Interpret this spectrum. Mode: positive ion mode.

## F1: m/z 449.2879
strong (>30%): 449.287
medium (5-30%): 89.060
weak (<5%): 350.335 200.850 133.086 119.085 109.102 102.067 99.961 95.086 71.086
Ion formula C24H42NaO6+; adduct and structure open. This ion alone may not settle the call. Estimated probability 0.90. Retention time: 7.2 min.
Annotated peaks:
449.287 precursor
119.085 C9H11+
109.102 C8H13+
95.086 C7H11+
71.086 C5H11+

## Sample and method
Sample origin: Mus musculus
Mass spectrometer: Q Exactive
Preparation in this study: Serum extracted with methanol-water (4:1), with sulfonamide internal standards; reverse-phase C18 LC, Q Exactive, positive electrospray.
Strain: C57BL/6N
Method: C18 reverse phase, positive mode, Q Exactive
Extract: methanol-water (4:1)
Treatment: sleep deprivation
Material: serum
Project: ONR Primary - plasma
